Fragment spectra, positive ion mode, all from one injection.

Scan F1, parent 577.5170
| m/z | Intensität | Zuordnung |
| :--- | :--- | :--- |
| 95.0855 | 82 | C7H11+ |
| 97.1012 | 43 | C7H13+ |
| 109.1011 | 57 | C8H13+ |
| 111.1168 | 16 | C8H15+ |
| 121.1010 | 34 | C9H13+ |
| 123.1168 | 27 | C9H15+ |
| 135.1167 | 34 | C10H15+ |
| 149.1323 | 16 | C11H17+ |
| 265.2523 | 20 | C18H33O+ |
| 577.5180 | 100 | C37H69O4+ (precursor) |
Composition C37H69O4+; not identified further. RT = 4302 s

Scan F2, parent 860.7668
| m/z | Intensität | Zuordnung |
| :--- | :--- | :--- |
| 95.0856 | 29 | C7H11+ |
| 97.1012 | 15 | C7H13+ |
| 109.1011 | 22 | C8H13+ |
| 121.1011 | 17 | C9H13+ |
| 135.1166 | 17 | C10H15+ |
| 265.2523 | 17 | C18H33O+ |
| 561.4870 | 100 | C36H65O4+ |
| 563.5021 | 21 | C36H67O4+ |
| 575.5023 | 67 | C37H67O4+ |
| 589.5182 | 87 | C38H69O4+ |
Level 3: TG 51:3 | C54H98O6 | [M+NH4]+. RT = 4220 s

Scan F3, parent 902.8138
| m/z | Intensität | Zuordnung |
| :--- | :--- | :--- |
| 95.0856 | 60 | C7H11+ |
| 109.1012 | 45 | C8H13+ |
| 121.1012 | 39 | C9H13+ |
| 313.2731 | 29 | C19H37O3+ |
| 551.5042 | 36 | C35H67O4+ |
| 579.5340 | 82 | C37H71O4+ |
| 601.5183 | 95 | C39H69O4+ |
| 603.5341 | 98 | C39H71O4+ |
| 605.5489 | 64 | C39H73O4+ |
| 629.5491 | 100 | C41H73O4+ |
Level 3: TG 54:3 | C57H104O6 | [M+NH4]+. RT = 4312 s

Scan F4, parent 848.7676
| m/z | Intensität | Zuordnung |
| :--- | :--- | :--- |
| 95.0856 | 28 | C7H11+ |
| 109.1012 | 19 | C8H13+ |
| 135.1167 | 15 | C10H15+ |
| 239.2368 | 16 | C16H31O+ |
| 313.2736 | 16 | C19H37O3+ |
| 549.4865 | 78 | C35H65O4+ |
| 551.5031 | 35 | C35H67O4+ |
| 575.5024 | 100 | C37H67O4+ |
| 577.5182 | 82 | C37H69O4+ |
| 603.5350 | 16 | C39H71O4+ |
[M+NH4]+ of TG 50:2, C53H98O6 (rule-based lipid annotation). Sum composition; the individual chains are not resolved. RT = 4255 s

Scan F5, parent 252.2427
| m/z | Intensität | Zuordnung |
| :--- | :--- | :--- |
| 96.0809 | 2 |  |
| 98.0965 | 4 | C6H12N+ |
| 138.1277 | 6 | C9H16N+ |
| 140.1433 | 100 | C9H18N+ |
| 153.1384 | 48 | C9H17N2+ |
| 155.1541 | 4 |  |
| 180.1744 | 10 | C12H22N+ |
| 195.1852 | 16 | C12H23N2+ |
| 252.2439 | 8 | C15H30N3+ (precursor) |
Likely formula C15H29N3 ([M+H]+, ion C15H30N3+). RT = 4311 s

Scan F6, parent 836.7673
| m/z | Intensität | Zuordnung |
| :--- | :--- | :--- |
| 95.0855 | 100 | C7H11+ |
| 97.1012 | 44 | C7H13+ |
| 109.1011 | 73 | C8H13+ |
| 121.1011 | 22 | C9H13+ |
| 123.1167 | 40 | C9H15+ |
| 135.1167 | 22 | C10H15+ |
| 537.4866 | 66 | C34H65O4+ |
| 549.4865 | 27 | C35H65O4+ |
| 563.5023 | 46 | C36H67O4+ |
| 577.5170 | 31 | C37H69O4+ |
[M+NH4]+ of TG 49:1, C52H98O6 (rule-based lipid annotation). RT = 4256 s

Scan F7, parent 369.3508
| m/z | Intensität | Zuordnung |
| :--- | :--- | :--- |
| 95.0856 | 9 | C7H11+ |
| 109.1011 | 10 | C8H13+ |
| 135.1167 | 15 | C10H15+ |
| 147.1167 | 18 | C11H15+ |
| 149.1322 | 8 | C11H17+ |
| 161.1323 | 19 | C12H17+ |
| 175.1479 | 8 | C13H19+ |
| 215.1790 | 8 | C16H23+ |
| 243.2105 | 8 | C18H27+ |
| 369.3517 | 100 | C27H45+ (precursor) |
Composition C27H45+; not identified further. RT = 4308 s

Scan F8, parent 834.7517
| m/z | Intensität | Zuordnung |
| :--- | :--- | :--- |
| 95.0856 | 100 | C7H11+ |
| 97.1012 | 43 | C7H13+ |
| 109.1011 | 73 | C8H13+ |
| 121.1010 | 50 | C9H13+ |
| 123.1168 | 43 | C9H15+ |
| 135.1167 | 50 | C10H15+ |
| 535.4707 | 63 | C34H63O4+ |
| 549.4880 | 23 | C35H65O4+ |
| 563.5013 | 41 | C36H67O4+ |
| 575.5021 | 24 | C37H67O4+ |
Lipid: TG 49:2 (C52H96O6, [M+NH4]+). RT = 4215 s

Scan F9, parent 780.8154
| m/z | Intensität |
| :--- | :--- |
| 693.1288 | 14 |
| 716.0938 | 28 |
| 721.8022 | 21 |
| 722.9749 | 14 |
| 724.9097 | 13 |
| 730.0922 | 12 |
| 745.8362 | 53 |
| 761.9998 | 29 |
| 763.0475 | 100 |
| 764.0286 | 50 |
No annotation. RT = 4233 s

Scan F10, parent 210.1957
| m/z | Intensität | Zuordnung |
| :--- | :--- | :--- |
| 96.0806 | 4 | C6H10N+ |
| 98.0964 | 18 | C6H12N+ |
| 113.1072 | 13 | C6H13N2+ |
| 138.1275 | 46 | C9H16N+ |
| 148.1120 | 3 |  |
| 150.0911 | 6 |  |
| 150.1276 | 4 | C10H16N+ |
| 153.1383 | 100 | C9H17N2+ |
| 193.1694 | 9 | C12H21N2+ |
| 210.1952 | 19 | C12H24N3+ (precursor) |
Likely formula C12H23N3 ([M+H]+, ion C12H24N3+). RT = 4322 s

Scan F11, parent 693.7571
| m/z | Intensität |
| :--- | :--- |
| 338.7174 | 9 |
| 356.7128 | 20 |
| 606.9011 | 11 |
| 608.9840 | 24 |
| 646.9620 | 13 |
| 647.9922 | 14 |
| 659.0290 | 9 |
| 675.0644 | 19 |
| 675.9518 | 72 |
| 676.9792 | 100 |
Not annotated. RT = 4268 s

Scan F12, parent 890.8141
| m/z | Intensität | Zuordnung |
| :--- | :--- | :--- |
| 95.0855 | 19 | C7H11+ |
| 97.1012 | 11 | C7H13+ |
| 109.1011 | 14 | C8H13+ |
| 135.1166 | 9 | C10H15+ |
| 265.2522 | 17 | C18H33O+ |
| 563.5020 | 9 | C36H67O4+ |
| 577.5177 | 17 | C37H69O4+ |
| 591.5339 | 100 | C38H71O4+ |
| 603.5338 | 39 | C39H71O4+ |
| 617.5492 | 15 | C40H73O4+ |
Level 3: TG 53:2 | C56H104O6 | [M+NH4]+. RT = 4304 s

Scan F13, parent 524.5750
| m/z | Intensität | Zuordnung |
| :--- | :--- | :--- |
| 244.2632 | 4 | C15H34NO+ |
| 268.2996 | 7 | C18H38N+ |
| 272.2944 | 11 | C17H38NO+ |
| 282.3152 | 23 | C19H40N+ |
| 296.3307 | 6 | C20H42N+ |
| 310.3463 | 6 | C21H44N+ |
| 312.3621 | 4 | C21H46N+ |
| 328.3567 | 9 | C21H46NO+ |
| 506.5661 | 4 | C35H72N+ |
| 524.5754 | 100 | C35H74NO+ (precursor) |
Likely formula C35H73NO ([M+H]+, ion C35H74NO+). RT = 4307 s.
Ranked candidates for C35H73NO [M+H]+: 0.12 CCCCCCCCCCCCCCCCCC[NH+]([O-])CCCCCCCCCCCCCCCCC (in silico) | 0.88 not listed

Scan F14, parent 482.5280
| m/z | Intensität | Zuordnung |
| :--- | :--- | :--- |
| 244.2633 | 16 | C15H34NO+ |
| 254.2840 | 4 | C17H36N+ |
| 282.3153 | 4 |  |
| 310.3466 | 65 | C21H44N+ |
| 311.3548 | 4 |  |
| 312.3622 | 38 | C21H46N+ |
| 328.3571 | 100 | C21H46NO+ |
| 426.4666 | 3 |  |
| 438.5025 | 3 |  |
| 482.5290 | 37 | C32H68NO+ (precursor) |
Composition C32H68NO+; not identified further. Likely class: Organonitrogen compounds. RT = 4224 s

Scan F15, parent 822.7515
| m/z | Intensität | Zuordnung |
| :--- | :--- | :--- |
| 95.0854 | 18 | C7H11+ |
| 97.1012 | 8 | C7H13+ |
| 109.1011 | 15 | C8H13+ |
| 123.1165 | 8 | C9H15+ |
| 239.2367 | 10 | C16H31O+ |
| 265.2524 | 9 | C18H33O+ |
| 523.4708 | 55 | C33H63O4+ |
| 549.4865 | 100 | C35H65O4+ |
| 551.5023 | 37 | C35H67O4+ |
| 577.5182 | 46 | C37H69O4+ |
Lipid: TG 48:1 (C51H96O6, [M+NH4]+). RT = 4247 s

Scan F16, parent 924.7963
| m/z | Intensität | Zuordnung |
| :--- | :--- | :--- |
| 93.0698 | 37 | C7H9+ |
| 95.0856 | 85 | C7H11+ |
| 107.0855 | 36 | C8H11+ |
| 109.1011 | 58 | C8H13+ |
| 121.1011 | 64 | C9H13+ |
| 135.1167 | 54 | C10H15+ |
| 339.2891 | 43 | C21H39O3+ |
| 601.5179 | 100 | C39H69O4+ |
| 625.5185 | 72 | C41H69O4+ |
| 627.5341 | 81 | C41H71O4+ |
[M+NH4]+ of TG 56:6, C59H102O6 (rule-based lipid annotation). Only the total of carbons and double bonds is known. RT = 4239 s

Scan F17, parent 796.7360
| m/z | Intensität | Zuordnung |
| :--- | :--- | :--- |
| 95.0854 | 14 | C7H11+ |
| 97.1010 | 4 | C7H13+ |
| 109.1010 | 11 | C8H13+ |
| 123.1167 | 7 | C9H15+ |
| 137.1322 | 3 |  |
| 211.2052 | 6 | C14H27O+ |
| 239.2360 | 10 | C16H31O+ |
| 495.4395 | 6 | C31H59O4+ |
| 523.4707 | 100 | C33H63O4+ |
| 551.5021 | 59 | C35H67O4+ |
Level 3: TG 46:0 | C49H94O6 | [M+NH4]+. RT = 4245 s

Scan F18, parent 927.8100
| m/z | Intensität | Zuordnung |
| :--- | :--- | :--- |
| 95.0855 | 71 | C7H11+ |
| 109.1012 | 49 | C8H13+ |
| 121.1012 | 40 | C9H13+ |
| 184.0730 | 100 |  |
| 602.5213 | 63 |  |
| 604.5358 | 40 |  |
| 627.5323 | 37 |  |
| 628.5370 | 90 |  |
| 629.5471 | 34 |  |
| 630.5511 | 70 |  |
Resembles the [M+NH4]+ spectrum of TG 56:5 (m/z 926.8171); the precursor differs by +N -CH. Formula C58H103NO6, [M+NH4]+. The formula is firmer than the structure. RT = 4259 s

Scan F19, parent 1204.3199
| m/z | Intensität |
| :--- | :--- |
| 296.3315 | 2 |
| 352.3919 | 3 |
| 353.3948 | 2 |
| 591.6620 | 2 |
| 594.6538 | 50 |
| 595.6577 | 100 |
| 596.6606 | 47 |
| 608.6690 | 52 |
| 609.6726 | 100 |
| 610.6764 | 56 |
No confident match or formula. RT = 4227 s

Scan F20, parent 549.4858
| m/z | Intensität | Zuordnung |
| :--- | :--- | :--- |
| 95.0855 | 80 | C7H11+ |
| 97.1011 | 34 | C7H13+ |
| 109.1011 | 51 | C8H13+ |
| 111.1168 | 16 | C8H15+ |
| 121.1010 | 31 | C9H13+ |
| 123.1167 | 27 | C9H15+ |
| 135.1166 | 31 | C10H15+ |
| 137.1323 | 17 | C10H17+ |
| 265.2523 | 13 | C18H33O+ |
| 549.4864 | 100 | C35H65O4+ (precursor) |
Likely formula C35H66O5 ([M+H-H2O]+, ion C35H65O4+). RT = 4248 s

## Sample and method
Sample origin: Homo sapiens
MS platform: LTQ Orbitrap Velos
Preparation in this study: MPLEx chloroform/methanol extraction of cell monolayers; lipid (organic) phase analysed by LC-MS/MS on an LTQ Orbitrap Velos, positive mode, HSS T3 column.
Material: primary human airway epithelial cells
Time: 24 h
Treatment: mock infection
Method: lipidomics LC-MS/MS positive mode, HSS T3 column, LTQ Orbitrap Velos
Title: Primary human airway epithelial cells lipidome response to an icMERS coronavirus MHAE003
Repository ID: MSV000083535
